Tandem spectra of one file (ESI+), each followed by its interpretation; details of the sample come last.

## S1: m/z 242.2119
55.0549 <3> C4H7+ (C10H21NO2 lost)
67.0548 <8> C5H7+ (C9H21NO2 lost)
69.0703 <7> C5H9+ (C9H19NO2 lost)
71.0495 <15> C4H7O+ (C10H21NO lost)
79.0545 <3> C6H7+ (C8H21NO2 lost)
81.0702 <12> C6H9+ (C8H19NO2 lost)
83.0859 <8> C6H11+ (C8H17NO2 lost)
91.0546 <2> C7H7+ (C7H21NO2 lost)
93.0700 <6> C7H9+ (C7H19NO2 lost)
95.0857 <17> C7H11+ (C7H17NO2 lost)
97.1012 <4> C7H13+ (C7H15NO2 lost)
100.0759 <3> C5H10NO+ (C9H18O lost)
105.0701 <3> C8H9+ (C6H19NO2 lost)
107.0858 <4> C8H11+ (C6H17NO2 lost)
109.1016 <13> C8H13+ (C6H15NO2 lost)
111.0810 <3> C7H11O+ (C7H17NO lost)
119.0859 <6> C9H11+ (C5H17NO2 lost)
121.1011 <2> C9H13+ (C5H15NO2 lost)
133.1015 <6> C10H13+ (C4H15NO2 lost)
147.1169 <3> C11H15+ (C3H13NO2 lost)
149.1328 <2> C11H17+ (C3H11NO2 lost)
159.9698 <4>
175.1484 <13> C13H19+ (CH9NO2 lost)
192.1751 <2> C13H22N+ (CH6O2 lost)
193.1587 <3> C13H21O+ (CH7NO lost)
210.1857 <23> C13H24NO+ (CH4O lost)
225.1861 <9> C14H25O2+ (NH3 lost)
242.2122 <100> precursor
ID: Ion formula C14H28NO2+; adduct and structure open. (p = 1.00). tR 9.9 min.

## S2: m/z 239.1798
67.0548 <12> C5H7+ (C13H16 lost)
69.0703 <6> C5H9+ (C13H14 lost)
80.1077 <4>
81.0702 <9> C6H9+ (C12H14 lost)
86.0126 <4>
91.8886 <5>
95.0857 <4> C7H11+ (C11H12 lost)
107.0858 <6> C8H11+ (C10H12 lost)
116.9169 <4>
129.0705 <11> C10H9+ (C8H14 lost)
141.0695 <7> C11H9+ (C7H14 lost)
147.1403 <4>
155.0864 <9> C12H11+ (C6H12 lost)
157.1017 <10> C12H13+ (C6H10 lost)
159.1162 <5> C12H15+ (C6H8 lost)
169.1012 <9> C13H13+ (C5H10 lost)
171.1173 <25> C13H15+ (C5H8 lost)
173.1319 <5> C13H17+ (C5H6 lost)
183.1171 <22> C14H15+ (C4H8 lost)
185.1323 <5> C14H17+ (C4H6 lost)
197.1323 <22> C15H17+ (C3H6 lost)
211.1488 <10> C16H19+ (C2H4 lost)
231.2762 <4>
239.1797 <100> precursor
ID: Ion formula C18H23+; adduct and structure open. (p = 0.98). tR 10.0 min.

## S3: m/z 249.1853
55.0548 <12> C4H7+ (C12H18O2 lost)
67.0547 <18> C5H7+ (C11H18O2 lost)
69.0704 <24> C5H9+ (C11H16O2 lost)
79.0546 <50> C6H7+ (C10H18O2 lost)
81.0701 <37> C6H9+ (C10H16O2 lost)
83.0858 <12> C6H11+ (C10H14O2 lost)
91.0544 <18> C7H7+ (C9H18O2 lost)
93.0700 <70> C7H9+ (C9H16O2 lost)
95.0857 <33> C7H11+ (C9H14O2 lost)
105.0701 <19> C8H9+ (C8H16O2 lost)
107.0857 <51> C8H11+ (C8H14O2 lost)
109.1013 <17> C8H13+ (C8H12O2 lost)
119.0856 <27> C9H11+ (C7H14O2 lost)
121.1013 <71> C9H13+ (C7H12O2 lost)
123.0800 <9> C8H11O+ (C8H14O lost)
131.0852 <10> C10H11+ (C6H14O2 lost)
133.1013 <42> C10H13+ (C6H12O2 lost)
135.1171 <62> C10H15+ (C6H10O2 lost)
145.1012 <9> C11H13+ (C5H12O2 lost)
147.1170 <35> C11H15+ (C5H10O2 lost)
149.1326 <16> C11H17+ (C5H8O2 lost)
157.1016 <8>
171.1173 <13> C13H15+ (C3H10O2 lost)
175.1120 <9>
189.1642 <12>
213.1639 <13>
231.1749 <11> C16H23O+ (H2O lost)
249.1855 <100> precursor
ID: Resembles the [M+H]+ spectrum of FA 18:4 (m/z 277.2162); the precursor differs by -C2H4. Likely C16H24O2, observed as [M+H]+. Likely change: C2H4 fewer (chain two carbons shorter). tR 10.1 min.

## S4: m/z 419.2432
57.0704 <45> C4H9+
71.0859 <100> C5H11+
85.1014 <61> C6H13+
91.8886 <5>
93.0699 <5> C7H9+
95.0856 <10> C7H11+
107.0859 <4> C8H11+
109.1012 <5> C8H13+
121.1014 <19> C9H13+
123.1171 <4> C9H15+
135.1165 <4> C10H15+
147.1170 <11> C11H15+
149.0235 <67> C8H5O3+
159.1174 <9> C12H15+
161.1328 <5> C12H17+
167.1080 <5>
173.1326 <7> C13H17+
175.1482 <7> C13H19+
193.1226 <9> C12H17O2+
273.1499 <6> C17H21O3+ (C7H14O3 lost)
281.2270 <12> C21H29+ (C3H6O6 lost)
309.2218 <26> C22H29O+ (C2H6O5 lost)
327.2326 <63> C22H31O2+ (C2H4O4 lost)
337.2167 <7> C23H29O2+ (CH6O4 lost)
355.2274 <92> C23H31O3+ (CH2O2 + H2O lost)
373.2385 <43> C23H33O4+ (CH2O2 lost)
383.2216 <7> C24H31O4+ (2 H2O lost)
401.2334 <42> C24H33O5+ (H2O lost)
ID: Ion formula C24H35O6+; adduct and structure open. (p = 0.90). tR 10.2 min.

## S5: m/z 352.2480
58.0657 <58> C3H8N+
60.0449 <14> C2H6NO+
67.0547 <15> C5H7+
69.0703 <19> C5H9+
71.0496 <15> C4H7O+
79.0546 <30> C6H7+
81.0702 <36> C6H9+
91.0543 <24> C7H7+
93.0700 <40> C7H9+
95.0858 <24> C7H11+
97.1014 <15> C7H13+
100.0757 <28> C5H10NO+
105.0701 <27> C8H9+
107.0856 <48> C8H11+
109.1014 <20> C8H13+
119.0858 <30> C9H11+
121.1013 <49> C9H13+
131.0858 <28> C10H11+
133.1016 <39> C10H13+
139.1122 <21> C9H15O+
145.1010 <14> C11H13+
147.1170 <16> C11H15+
154.1228 <53> C9H16NO+ (C11H18O3 lost)
172.1335 <37> C9H18NO2+ (C11H16O2 lost)
196.1338 <17> C11H18NO2+ (C9H16O2 lost)
275.2010 <100> C18H27O2+ (C2H7NO2 lost)
292.2275 <26> C18H30NO2+ (C2H4O2 lost)
352.2492 <93> precursor
ID: Best ion formula, uncertain: C20H34NO4+. Another ion of the same compound would help confirm this. (p = 0.67). tR 10.2 min.

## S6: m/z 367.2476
55.0548 <7> C4H7+
57.0340 <7> C3H5O+
59.0608 <4>
67.0545 <12> C5H7+
69.0703 <4> C5H9+
71.0860 <21> C5H11+
79.0545 <10> C6H7+
81.0701 <9> C6H9+
91.0543 <3> C7H7+
93.0702 <4> C7H9+
95.0855 <5> C7H11+
97.1014 <15> C7H13+
99.0806 <12> C6H11O+
105.0703 <3> C8H9+
107.0857 <10> C8H11+
109.1013 <6> C8H13+
119.0857 <4> C9H11+
121.1014 <4> C9H13+
125.0964 <16> C8H13O+
135.0802 <3> C9H11O+
139.1124 <4> C9H15O+
171.1016 <4> C9H15O3+ (C12H20O2 lost)
177.1275 <4> C12H17O+ (C9H18O4 lost)
189.1123 <9> C9H17O4+ (C12H18O lost)
223.8658 <3>
275.2014 <11> C18H27O2+ (C3H8O3 lost)
293.2114 <69> C18H29O3+ (C3H6O2 lost)
367.2466 <100> precursor
ID: Ion formula C21H35O5+; adduct and structure open. (p = 0.96). tR 10.2 min.

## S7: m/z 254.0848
55.0073 <1>
55.0184 <8> C3H3O+ (C9H13NO2S lost)
55.0548 <3> C4H7+ (C8H9NO3S lost)
67.0548 <2> C5H7+ (C7H9NO3S lost)
69.0702 <2> C5H9+ (C7H7NO3S lost)
81.0339 <1> C5H5O+ (C7H11NO2S lost)
81.0659 <2>
81.0701 <9> C6H9+ (C6H7NO3S lost)
84.9131 <1>
95.0857 <5> C7H11+ (C5H5NO3S lost)
97.1010 <2> C7H13+ (C5H3NO3S lost)
114.0010 <5> C4H4NOS+ (C8H12O2 lost)
114.9199 <1>
123.0807 <10> C8H11O+ (C4H5NO2S lost)
125.0964 <17> C8H13O+ (C4H3NO2S lost)
129.9959 <6> C4H4NO2S+ (C8H12O lost)
144.0121 <2> C5H6NO2S+ (C7H10O lost)
155.9200 <1>
168.0117 <4> C7H6NO2S+ (C5H10O lost)
184.0063 <12> C7H6NO3S+ (C5H10 lost)
190.0689 <2> C11H12NS+ (CH2O2 + H2O lost)
218.0635 <8> C12H12NOS+ (2 H2O lost)
236.0739 <10> C12H14NO2S+ (H2O lost)
236.1740 <2>
254.0847 <100> precursor
ID: C12H16NO3S+; most likely C12H15NO3S as [M+H]+. No structure assigned. (p = 0.72). tR 10.2 min.

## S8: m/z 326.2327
55.0548 <11> C4H7+
67.0548 <6> C5H7+
71.0860 <9> C5H11+
79.0544 <7> C6H7+
81.0703 <11> C6H9+
83.0857 <16> C6H11+
93.0702 <10> C7H9+
94.0290 <10> C5H4NO+
97.1013 <16> C7H13+
105.0700 <7> C8H9+
107.0857 <13> C8H11+
117.0701 <6> C9H9+
122.0602 <9> C7H8NO+
125.0962 <18> C8H13O+
132.0809 <14> C9H10N+ (C9H22O4 lost)
133.1017 <9> C10H13+ (C8H19NO4 lost)
134.0964 <11> C9H12N+ (C9H20O4 lost)
138.1278 <9> C9H16N+ (C9H16O4 lost)
140.1072 <38> C8H14NO+ (C10H18O3 lost)
146.0968 <8> C10H12N+ (C8H20O4 lost)
147.1169 <15> C11H15+ (C7H17NO4 lost)
154.1233 <18> C9H16NO+ (C9H16O3 lost)
157.1016 <12> C12H13+ (C6H19NO4 lost)
174.1280 <36> C12H16N+ (C6H16O4 lost)
192.1386 <16> C12H18NO+ (C6H14O3 lost)
220.1336 <69>
238.1441 <100> C13H20NO3+ (C5H12O lost)
308.2223 <37> C18H30NO3+ (H2O lost)
ID: C18H32NO4+; most likely C18H31NO4 as [M+H]+. No structure assigned. Class: Fatty Acyls. (p = 0.95). tR 10.2 min.

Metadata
Acquired on: Q Exactive
Sample metadata: extract: methanol-water 1:1; material: Tomato; method: reverse phase C18, positive ESI, Q Exactive
Project: Burger ingredients common human diet
